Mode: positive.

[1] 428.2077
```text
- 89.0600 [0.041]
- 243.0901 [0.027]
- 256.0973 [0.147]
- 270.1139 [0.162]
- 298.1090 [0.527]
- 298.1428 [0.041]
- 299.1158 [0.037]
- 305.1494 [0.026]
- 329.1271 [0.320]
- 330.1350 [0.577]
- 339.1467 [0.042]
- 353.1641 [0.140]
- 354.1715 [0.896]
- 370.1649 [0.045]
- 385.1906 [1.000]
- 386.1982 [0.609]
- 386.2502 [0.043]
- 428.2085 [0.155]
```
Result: No confident match or formula. Retention 609 s.

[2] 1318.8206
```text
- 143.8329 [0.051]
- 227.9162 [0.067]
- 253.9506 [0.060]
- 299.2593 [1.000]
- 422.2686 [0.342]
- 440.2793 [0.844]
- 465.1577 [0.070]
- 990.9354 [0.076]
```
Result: Unknown. Retention 594 s.

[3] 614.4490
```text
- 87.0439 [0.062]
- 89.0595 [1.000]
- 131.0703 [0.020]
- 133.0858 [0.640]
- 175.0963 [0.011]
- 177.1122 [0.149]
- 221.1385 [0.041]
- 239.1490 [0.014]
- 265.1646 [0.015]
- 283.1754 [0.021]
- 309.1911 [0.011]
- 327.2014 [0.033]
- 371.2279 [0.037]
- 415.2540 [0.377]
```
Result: C30H64NO11+; most likely C30H60O11 as [M+NH4]+. No structure assigned. Likely class: Carboxylic acids and derivatives. (p = 0.91). Retention 715 s.
Chance of each structure for C30H60O11 [M+NH4]+: 11% CCCCCCCCCCCOCCOCCOCCOCCOCCOCCOCCOCCOCCC(=O)O (in silico); 6% CCCCCCCCCCCC(=O)OCCOCCOCCOCCOCCOCCOCCOCCOCCO; 6% CCCCCCCCCCCOCCOCCOCCOCCOCCOCCOCCOCCOCC(=O)OC (in silico); 77% none of these
Fragment ions: 87.0439 C4H7O2+; 89.0595 C4H9O2+; 133.0858 C6H13O3+; 177.1122 C8H17O4+; 221.1385 C10H21O5+; 415.2540 C18H39O10+

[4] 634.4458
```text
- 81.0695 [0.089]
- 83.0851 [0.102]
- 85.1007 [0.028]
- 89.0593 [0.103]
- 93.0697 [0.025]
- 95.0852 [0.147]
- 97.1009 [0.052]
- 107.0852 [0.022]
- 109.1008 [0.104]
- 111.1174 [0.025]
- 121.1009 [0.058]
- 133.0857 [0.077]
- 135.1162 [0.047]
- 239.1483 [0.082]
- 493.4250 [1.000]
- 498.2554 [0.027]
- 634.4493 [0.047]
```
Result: Fragments are those of a phosphatidylethanolamine. Mass fits PE 28:1, C33H64NO8P, as [M+H]+. Only the total of carbons and double bonds is known. Retention 620 s.
Fragment ions: 81.0695 C6H9+; 83.0851 C6H11+; 95.0852 C7H11+; 97.1009 C7H13+; 109.1008 C8H13+; 121.1009 C9H13+; 135.1162 C10H15+; 493.4250 C31H57O4+; 634.4493 precursor

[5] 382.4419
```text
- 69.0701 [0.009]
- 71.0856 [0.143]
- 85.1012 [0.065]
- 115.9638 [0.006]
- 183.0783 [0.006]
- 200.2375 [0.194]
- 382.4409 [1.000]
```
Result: Composition C26H56N+; not identified further. Likely class: Organonitrogen compounds. (p = 1.00). Retention 613 s.
Fragment ions: 69.0701 C5H9+; 71.0856 C5H11+; 85.1012 C6H13+; 200.2375 C13H30N+; 382.4409 precursor

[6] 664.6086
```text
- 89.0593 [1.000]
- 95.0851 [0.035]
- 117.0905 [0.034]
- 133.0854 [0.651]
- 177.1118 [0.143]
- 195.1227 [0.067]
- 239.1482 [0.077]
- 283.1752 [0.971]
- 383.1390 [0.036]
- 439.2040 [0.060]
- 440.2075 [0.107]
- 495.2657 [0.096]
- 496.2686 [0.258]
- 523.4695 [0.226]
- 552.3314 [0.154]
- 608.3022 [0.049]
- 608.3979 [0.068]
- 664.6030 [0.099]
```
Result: No confident match or formula. Retention 691 s.

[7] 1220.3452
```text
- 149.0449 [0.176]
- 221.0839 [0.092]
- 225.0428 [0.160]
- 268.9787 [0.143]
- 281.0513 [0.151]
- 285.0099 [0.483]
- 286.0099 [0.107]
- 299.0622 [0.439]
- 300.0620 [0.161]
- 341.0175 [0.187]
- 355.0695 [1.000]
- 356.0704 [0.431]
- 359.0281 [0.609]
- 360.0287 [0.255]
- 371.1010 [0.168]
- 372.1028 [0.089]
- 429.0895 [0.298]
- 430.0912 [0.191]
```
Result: Not annotated. Retention 710 s.

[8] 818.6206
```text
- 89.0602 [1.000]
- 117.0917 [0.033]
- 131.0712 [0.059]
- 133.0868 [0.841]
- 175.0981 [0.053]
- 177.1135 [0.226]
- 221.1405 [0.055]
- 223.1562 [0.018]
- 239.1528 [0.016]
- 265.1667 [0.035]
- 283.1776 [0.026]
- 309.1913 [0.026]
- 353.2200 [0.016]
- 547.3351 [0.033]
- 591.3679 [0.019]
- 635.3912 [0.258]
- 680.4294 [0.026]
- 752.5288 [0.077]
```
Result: Unassigned. Retention 661 s.

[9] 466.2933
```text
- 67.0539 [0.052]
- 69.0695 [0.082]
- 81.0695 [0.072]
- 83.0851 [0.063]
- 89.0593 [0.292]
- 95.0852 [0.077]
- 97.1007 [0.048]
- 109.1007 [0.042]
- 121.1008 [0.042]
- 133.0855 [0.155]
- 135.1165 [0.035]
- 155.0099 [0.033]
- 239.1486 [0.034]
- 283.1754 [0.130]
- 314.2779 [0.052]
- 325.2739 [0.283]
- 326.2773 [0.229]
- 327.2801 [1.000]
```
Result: Composition C22H45NO7P+; not identified further. Likely class: Glycerophospholipids. (p = 0.98). Retention 598 s.
Fragment ions: 67.0539 C5H7+; 69.0695 C5H9+; 81.0695 C6H9+; 83.0851 C6H11+; 89.0593 C4H9O2+; 95.0852 C7H11+; 97.1007 C7H13+; 109.1007 C8H13+; 121.1008 C9H13+; 133.0855 C6H13O3+; 325.2739 C20H37O3+

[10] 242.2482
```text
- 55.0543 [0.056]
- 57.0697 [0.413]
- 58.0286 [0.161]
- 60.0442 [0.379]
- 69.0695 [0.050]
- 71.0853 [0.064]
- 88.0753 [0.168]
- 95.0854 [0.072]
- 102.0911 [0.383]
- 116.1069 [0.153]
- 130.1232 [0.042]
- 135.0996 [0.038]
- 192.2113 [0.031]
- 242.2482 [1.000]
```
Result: C15H32NO+; most likely C15H31NO as [M+H]+. No structure assigned. (p = 0.94). Retention 646 s.
Chance of each structure for C15H31NO [M+H]+: 20% Pentadecanamide, CCCCCCCCCCCCCCC(N)=O; 6% N-tridecylacetamide, CCCCCCCCCCCCCNC(C)=O; 74% none of these
Fragment ions: 55.0543 C4H7+; 57.0697 C4H9+; 58.0286 C2H4NO+; 60.0442 C2H6NO+; 69.0695 C5H9+; 71.0853 C5H11+; 88.0753 C4H10NO+; 95.0854 C7H11+; 102.0911 C5H12NO+; 116.1069 C6H14NO+; 130.1232 C7H16NO+; 242.2482 precursor

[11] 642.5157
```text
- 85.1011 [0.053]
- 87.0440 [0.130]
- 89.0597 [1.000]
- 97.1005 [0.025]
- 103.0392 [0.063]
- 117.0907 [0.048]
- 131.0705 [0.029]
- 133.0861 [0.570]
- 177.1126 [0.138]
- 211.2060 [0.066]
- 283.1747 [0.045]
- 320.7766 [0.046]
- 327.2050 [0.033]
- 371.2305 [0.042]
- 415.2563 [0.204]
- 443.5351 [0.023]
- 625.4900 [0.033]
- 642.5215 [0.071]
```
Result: Level 3: related to the [M+NH4]+ ion of Polidocanol, CCCCCCCCCCCCOCCOCCOCCOCCOCCOCCOCCOCCOCCO, with +C3H6 (+42.0470 Da). (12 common, 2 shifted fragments) Ion C33H72NO10+, neutral C33H68O10. The scaffold is a hypothesis. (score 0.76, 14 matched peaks). Retention 706 s.
Fragment ions: 85.1011 C6H13+; 87.0440 C4H7O2+; 89.0597 C4H9O2+; 97.1005 C7H13+; 117.0907 C6H13O2+; 131.0705 C6H11O3+; 133.0861 C6H13O3+; 177.1126 C8H17O4+; 283.1747 C12H27O7+; 625.4900 C33H69O10+; 642.5215 precursor

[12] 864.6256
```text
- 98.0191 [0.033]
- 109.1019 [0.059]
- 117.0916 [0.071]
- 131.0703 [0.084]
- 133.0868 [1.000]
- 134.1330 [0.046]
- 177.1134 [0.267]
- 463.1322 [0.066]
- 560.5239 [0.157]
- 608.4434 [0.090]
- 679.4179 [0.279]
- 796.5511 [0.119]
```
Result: No confident match or formula. Retention 700 s.

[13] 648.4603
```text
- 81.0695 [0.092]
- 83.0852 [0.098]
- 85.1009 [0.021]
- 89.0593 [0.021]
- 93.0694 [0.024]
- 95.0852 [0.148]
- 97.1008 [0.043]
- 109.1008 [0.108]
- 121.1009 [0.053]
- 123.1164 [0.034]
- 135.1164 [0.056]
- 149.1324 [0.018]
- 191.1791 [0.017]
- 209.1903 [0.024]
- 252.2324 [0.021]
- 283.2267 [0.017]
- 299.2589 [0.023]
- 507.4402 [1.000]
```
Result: Fragments are those of a phosphatidylethanolamine. Mass fits PE 29:1, C34H66NO8P, as [M+H]+. Retention 611 s.
Fragment ions: 81.0695 C6H9+; 83.0852 C6H11+; 95.0852 C7H11+; 97.1008 C7H13+; 109.1008 C8H13+; 121.1009 C9H13+; 135.1164 C10H15+; 507.4402 C32H59O4+

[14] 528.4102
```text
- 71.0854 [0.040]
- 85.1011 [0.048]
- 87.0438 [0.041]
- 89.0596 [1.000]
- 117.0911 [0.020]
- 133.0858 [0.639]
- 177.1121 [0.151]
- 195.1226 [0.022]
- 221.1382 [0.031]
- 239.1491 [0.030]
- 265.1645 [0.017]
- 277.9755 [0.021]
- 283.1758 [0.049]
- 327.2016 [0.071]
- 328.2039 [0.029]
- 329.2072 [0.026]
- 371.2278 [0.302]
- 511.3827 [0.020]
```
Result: C26H58NO9+; most likely C26H54O9 as [M+NH4]+. No structure assigned. Likely class: Organooxygen compounds. (p = 0.98). Retention 606 s.
Chance of each structure for C26H54O9 [M+NH4]+: 12% CCCCCCCCCCOCCOCCOCCOCCOCCOCCOCCOCCO; 7% CCCCCCC(CCC)OCCOCCOCCOCCOCCOCCOCCOCCO; 4% CCCCCCCCC(C)OCCOCCOCCOCCOCCOCCOCCOCCO (in silico); 77% none of these
Fragment ions: 71.0854 C5H11+; 85.1011 C6H13+; 87.0438 C4H7O2+; 89.0596 C4H9O2+; 133.0858 C6H13O3+; 177.1121 C8H17O4+; 283.1758 C12H27O7+; 327.2016 C14H31O8+; 371.2278 C16H35O9+

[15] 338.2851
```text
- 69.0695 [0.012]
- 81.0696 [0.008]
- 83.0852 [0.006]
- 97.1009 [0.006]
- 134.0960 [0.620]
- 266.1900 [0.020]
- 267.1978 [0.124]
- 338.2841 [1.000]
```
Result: Composition C24H36N+; not identified further. Likely class: Benzene and substituted derivatives. (p = 1.00). Retention 712 s.
Fragment ions: 134.0960 C9H12N+; 267.1978 C19H25N+•; 338.2841 precursor

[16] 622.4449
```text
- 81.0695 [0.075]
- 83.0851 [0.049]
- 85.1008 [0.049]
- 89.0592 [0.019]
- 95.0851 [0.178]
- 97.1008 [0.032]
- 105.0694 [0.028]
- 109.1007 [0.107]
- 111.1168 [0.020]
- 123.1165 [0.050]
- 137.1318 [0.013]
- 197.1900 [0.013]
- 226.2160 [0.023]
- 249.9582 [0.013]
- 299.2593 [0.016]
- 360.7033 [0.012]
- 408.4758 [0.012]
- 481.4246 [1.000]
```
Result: Level 3: PE 27:0 | C32H64NO8P | [M+H]+. Retention 604 s.
Fragment ions: 81.0695 C6H9+; 83.0851 C6H11+; 85.1008 C6H13+; 95.0851 C7H11+; 109.1007 C8H13+; 123.1165 C9H15+; 481.4246 C30H57O4+

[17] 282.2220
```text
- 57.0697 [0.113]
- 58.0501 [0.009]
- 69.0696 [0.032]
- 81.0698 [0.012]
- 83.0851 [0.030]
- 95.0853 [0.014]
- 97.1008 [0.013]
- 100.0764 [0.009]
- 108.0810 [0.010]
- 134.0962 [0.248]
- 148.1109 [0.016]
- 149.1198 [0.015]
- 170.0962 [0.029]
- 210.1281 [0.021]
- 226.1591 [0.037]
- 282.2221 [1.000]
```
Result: Level 2: DBDPA | C20H27N | [M+H]+ | CC(C)(C)c1ccc(Nc2ccc(C(C)(C)C)cc2)cc1. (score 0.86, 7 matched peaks). Retention 672 s.
Fragment ions: 57.0697 C4H9+; 108.0810 C7H10N+; 134.0962 C9H12N+; 170.0962 C12H12N+; 226.1591 C16H20N+; 282.2221 precursor

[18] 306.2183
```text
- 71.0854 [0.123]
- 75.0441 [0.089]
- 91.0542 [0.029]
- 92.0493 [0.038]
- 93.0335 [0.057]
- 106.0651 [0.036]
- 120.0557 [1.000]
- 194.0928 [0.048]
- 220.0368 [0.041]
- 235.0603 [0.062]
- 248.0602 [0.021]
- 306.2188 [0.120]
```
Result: C17H28N3O2+; most likely C17H27N3O2 as [M+H]+. No structure assigned. Likely class: Benzotriazoles. (p = 0.97). Retention 597 s.
Chance of each structure for C17H27N3O2 [M+H]+: 15% CCCCC(CC)COCC(O)Cn1nnc2ccccc21 (in silico); 85% none of these
Fragment ions: 71.0854 C5H11+; 75.0441 C3H7O2+; 93.0335 C6H5O+; 120.0557 C6H6N3+; 194.0928 C9H12N3O2+; 306.2188 precursor

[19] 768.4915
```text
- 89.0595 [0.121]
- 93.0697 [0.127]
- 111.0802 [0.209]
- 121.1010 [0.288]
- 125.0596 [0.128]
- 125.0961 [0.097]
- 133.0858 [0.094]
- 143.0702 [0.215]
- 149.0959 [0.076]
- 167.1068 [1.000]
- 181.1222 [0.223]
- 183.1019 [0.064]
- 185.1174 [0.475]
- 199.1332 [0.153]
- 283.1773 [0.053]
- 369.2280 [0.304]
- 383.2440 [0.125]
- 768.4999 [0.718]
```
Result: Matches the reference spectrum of Monactin. Formula C41H66O12, ion [M+NH4]+, structure CCC1CC2CCC(O2)C(C)C(=O)OC(C)CC2CCC(O2)C(C)C(=O)OC(C)CC2CCC(O2)C(C)C(=O)OC(C)CC2CCC(O2)C(C)C(=O)O1. Belongs to Phenylpropanoids and polyketides > Macrolides and analogues. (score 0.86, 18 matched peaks). Retention 700 s.
Fragment ions: 93.0697 C7H9+; 111.0802 C7H11O+; 121.1010 C9H13+; 125.0596 C7H9O2+; 125.0961 C8H13O+; 143.0702 C7H11O3+; 149.0959 C10H13O+; 167.1068 C10H15O2+; 181.1222 C11H17O2+; 183.1019 C10H15O3+; 185.1174 C10H17O3+; 199.1332 C11H19O3+; 369.2280 C20H33O6+; 383.2440 C21H35O6+

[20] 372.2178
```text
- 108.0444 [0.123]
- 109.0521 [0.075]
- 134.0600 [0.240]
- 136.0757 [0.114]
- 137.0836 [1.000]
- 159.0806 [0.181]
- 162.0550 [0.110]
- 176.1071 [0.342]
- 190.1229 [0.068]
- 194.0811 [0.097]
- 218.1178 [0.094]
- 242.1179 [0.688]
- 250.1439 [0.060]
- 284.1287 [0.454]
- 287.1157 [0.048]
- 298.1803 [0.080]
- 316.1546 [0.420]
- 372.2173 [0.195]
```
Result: Composition C22H30NO4+; not identified further. (p = 1.00). Retention 638 s.
Fragment ions: 108.0444 C6H6NO+; 134.0600 C8H8NO+; 136.0757 C8H10NO+; 137.0836 C8H11NO+•; 159.0806 C11H11O+; 162.0550 C9H8NO2+; 176.1071 C11H14NO+; 190.1229 C12H16NO+; 194.0811 C10H12NO3+; 218.1178 C13H16NO2+; 242.1179 C15H16NO2+; 250.1439 C14H20NO3+; 284.1287 C17H18NO3+; 298.1803 C19H24NO2+; 316.1546 C18H22NO4+; 372.2173 precursor

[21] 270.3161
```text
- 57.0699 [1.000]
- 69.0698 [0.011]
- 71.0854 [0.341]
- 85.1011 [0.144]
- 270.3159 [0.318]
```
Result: Composition C18H40N+; not identified further. Likely class: Organonitrogen compounds. (p = 1.00). Retention 601 s.
Fragment ions: 57.0699 C4H9+; 71.0854 C5H11+; 85.1011 C6H13+; 270.3159 precursor

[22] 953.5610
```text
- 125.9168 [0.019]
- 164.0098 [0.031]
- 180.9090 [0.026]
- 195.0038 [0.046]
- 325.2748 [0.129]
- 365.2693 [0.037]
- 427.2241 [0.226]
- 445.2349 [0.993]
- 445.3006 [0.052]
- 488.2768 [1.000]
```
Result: Composition C44H88N2NaO14P2+; not identified further. Likely class: Glycerophospholipids. (p = 0.90). Retention 608 s.

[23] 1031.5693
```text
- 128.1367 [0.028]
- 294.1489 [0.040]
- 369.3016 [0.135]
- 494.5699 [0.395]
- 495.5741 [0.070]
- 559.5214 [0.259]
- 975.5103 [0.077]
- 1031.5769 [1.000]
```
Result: Unassigned. Retention 696 s.

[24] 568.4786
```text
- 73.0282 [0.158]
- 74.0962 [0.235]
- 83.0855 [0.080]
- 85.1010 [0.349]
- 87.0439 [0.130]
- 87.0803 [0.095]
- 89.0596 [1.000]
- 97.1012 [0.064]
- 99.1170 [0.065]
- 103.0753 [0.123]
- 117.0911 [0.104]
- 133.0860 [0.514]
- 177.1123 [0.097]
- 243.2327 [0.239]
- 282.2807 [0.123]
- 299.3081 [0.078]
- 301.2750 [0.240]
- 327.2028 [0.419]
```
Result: Composition C30H66NO8+; not identified further. Likely class: Organooxygen compounds. (p = 0.99). Retention 699 s.
Fragment ions: 73.0282 C3H5O2+; 83.0855 C6H11+; 85.1010 C6H13+; 87.0439 C4H7O2+; 87.0803 C5H11O+; 97.1012 C7H13+; 99.1170 C7H15+; 103.0753 C5H11O2+; 117.0911 C6H13O2+; 301.2750 C21H35N+•

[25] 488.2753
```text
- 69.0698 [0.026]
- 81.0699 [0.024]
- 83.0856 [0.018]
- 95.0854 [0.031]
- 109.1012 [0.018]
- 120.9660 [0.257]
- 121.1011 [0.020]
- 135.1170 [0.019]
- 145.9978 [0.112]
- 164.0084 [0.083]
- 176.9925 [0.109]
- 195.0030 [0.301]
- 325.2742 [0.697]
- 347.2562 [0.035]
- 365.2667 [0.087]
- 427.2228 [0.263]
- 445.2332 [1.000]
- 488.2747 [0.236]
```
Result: Composition C22H44NNaO7P+; not identified further. Likely class: Glycerophospholipids. (p = 1.00). Retention 607 s.
Fragment ions: 145.9978 C2H6NNaO3P+; 164.0084 C2H8NNaO4P+; 176.9925 C3H7NaO5P+; 195.0030 C3H9NaO6P+; 325.2742 C20H37O3+; 365.2667 C20H38NaO4+; 427.2228 C20H37NaO6P+; 445.2332 C20H39NaO7P+; 488.2747 precursor

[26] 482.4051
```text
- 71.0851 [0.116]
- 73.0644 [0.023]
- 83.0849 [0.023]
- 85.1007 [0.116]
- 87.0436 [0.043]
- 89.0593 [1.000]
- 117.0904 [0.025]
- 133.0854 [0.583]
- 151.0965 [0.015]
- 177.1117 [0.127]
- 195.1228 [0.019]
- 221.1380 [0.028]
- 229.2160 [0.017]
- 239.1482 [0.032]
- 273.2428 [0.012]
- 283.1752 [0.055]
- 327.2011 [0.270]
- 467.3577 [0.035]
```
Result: C25H56NO7+; most likely C25H52O7 as [M+NH4]+. No structure assigned. Likely class: Organooxygen compounds. (p = 0.95). Retention 606 s.
Chance of each structure for C25H52O7 [M+NH4]+: 30% CCCCCCCCCCCCCOCCOCCOCCOCCOCCOCCO; 11% CC(C)CCCCCCCCCCOCCOCCOCCOCCOCCOCCO; 59% none of these
Fragment ions: 71.0851 C5H11+; 85.1007 C6H13+; 87.0436 C4H7O2+; 283.1752 C12H27O7+

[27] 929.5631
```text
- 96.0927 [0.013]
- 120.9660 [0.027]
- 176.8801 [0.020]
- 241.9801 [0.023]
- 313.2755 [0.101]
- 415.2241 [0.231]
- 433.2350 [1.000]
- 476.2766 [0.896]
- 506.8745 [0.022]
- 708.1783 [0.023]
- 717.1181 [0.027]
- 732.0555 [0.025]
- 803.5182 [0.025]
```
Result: Composition C42H88N2NaO14P2+; not identified further. Likely class: Glycerophospholipids. (p = 0.96). Retention 617 s.

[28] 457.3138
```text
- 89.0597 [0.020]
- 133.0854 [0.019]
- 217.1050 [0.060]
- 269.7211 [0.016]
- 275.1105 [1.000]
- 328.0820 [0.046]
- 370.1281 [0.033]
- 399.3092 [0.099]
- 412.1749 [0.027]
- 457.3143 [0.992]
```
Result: C23H46NaO7+; most likely C23H46O7 as [M+Na]+. No structure assigned. (p = 0.98). Retention 662 s.
Chance of each structure for C23H46O7 [M+Na]+: 26% CCCCCCCCCCCCCOCCOCCOCCOCCOCC(=O)O; 74% none of these
Fragment ions: 217.1050 C8H18NaO5+; 275.1105 C10H20NaO7+; 457.3143 precursor

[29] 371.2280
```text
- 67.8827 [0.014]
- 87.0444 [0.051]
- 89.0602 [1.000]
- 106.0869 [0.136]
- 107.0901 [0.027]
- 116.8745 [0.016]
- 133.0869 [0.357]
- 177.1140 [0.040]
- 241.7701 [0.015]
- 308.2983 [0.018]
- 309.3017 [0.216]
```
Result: Composition C16H35O9+; not identified further. May be an in-source fragment. (p = 0.92). Retention 665 s.
Fragment ions: 87.0444 C4H7O2+; 89.0602 C4H9O2+

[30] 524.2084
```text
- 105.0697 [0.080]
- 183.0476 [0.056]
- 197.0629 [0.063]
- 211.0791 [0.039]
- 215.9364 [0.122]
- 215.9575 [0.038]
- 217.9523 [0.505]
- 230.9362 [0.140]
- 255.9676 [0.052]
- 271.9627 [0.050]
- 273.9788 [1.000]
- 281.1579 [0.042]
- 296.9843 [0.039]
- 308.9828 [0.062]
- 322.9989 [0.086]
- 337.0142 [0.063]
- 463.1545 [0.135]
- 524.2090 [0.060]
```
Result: Not annotated. Retention 606 s.

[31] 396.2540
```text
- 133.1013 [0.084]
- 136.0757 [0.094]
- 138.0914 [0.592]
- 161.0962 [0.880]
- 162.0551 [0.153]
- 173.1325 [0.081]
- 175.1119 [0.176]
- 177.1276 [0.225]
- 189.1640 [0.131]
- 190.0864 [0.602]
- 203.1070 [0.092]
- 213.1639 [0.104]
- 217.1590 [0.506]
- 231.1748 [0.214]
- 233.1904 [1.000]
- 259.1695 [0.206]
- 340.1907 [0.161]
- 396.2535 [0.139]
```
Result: C25H34NO3+; most likely C25H33NO3 as [M+H]+. No structure assigned. (p = 0.85). Retention 631 s.
Fragment ions: 133.1013 C10H13+; 136.0757 C8H10NO+; 138.0914 C8H12NO+; 161.0962 C11H13O+; 162.0551 C9H8NO2+; 173.1325 C13H17+; 175.1119 C12H15O+; 177.1276 C12H17O+; 189.1640 C14H21+; 190.0864 C11H12NO2+; 203.1070 C13H15O2+; 213.1639 C16H21+; 217.1590 C15H21O+; 231.1748 C16H23O+; 233.1904 C16H25O+; 259.1695 C17H23O2+; 340.1907 C21H26NO3+; 396.2535 precursor

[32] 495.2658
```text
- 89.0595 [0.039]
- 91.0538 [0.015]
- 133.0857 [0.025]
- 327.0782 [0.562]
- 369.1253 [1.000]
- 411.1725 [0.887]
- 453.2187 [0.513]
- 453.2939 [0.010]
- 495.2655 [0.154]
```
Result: C30H40O4P+; most likely C30H39O4P as [M+H]+. No structure assigned. (p = 0.99). Retention 714 s.
Chance of each structure for C30H39O4P [M+H]+: 25% bis[2,6-di(propan-2-yl)phenyl] phenyl phosphate, CC(C)c1cccc(C(C)C)c1OP(=O)(Oc1ccccc1)Oc1c(C(C)C)cccc1C(C)C; 13% bis[2,4-di(propan-2-yl)phenyl] phenyl phosphate, CC(C)c1ccc(OP(=O)(Oc2ccccc2)Oc2ccc(C(C)C)cc2C(C)C)c(C(C)C)c1; 3% CC(C)c1ccc(OP(=O)(Oc2ccccc2)Oc2ccc(C(C)C)c(C(C)C)c2)cc1C(C)C (in silico); 59% none of these
Fragment ions: 327.0782 C18H16O4P+; 369.1253 C21H22O4P+; 411.1725 C24H28O4P+; 453.2187 C27H34O4P+; 495.2655 precursor

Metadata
Sample origin: Escherichia coli
Instrument: Orbitrap ID-X
Method: Orbitrap ID-X LC-MS/MS
Medium: M20
Extract: methanol pellet extraction
Title: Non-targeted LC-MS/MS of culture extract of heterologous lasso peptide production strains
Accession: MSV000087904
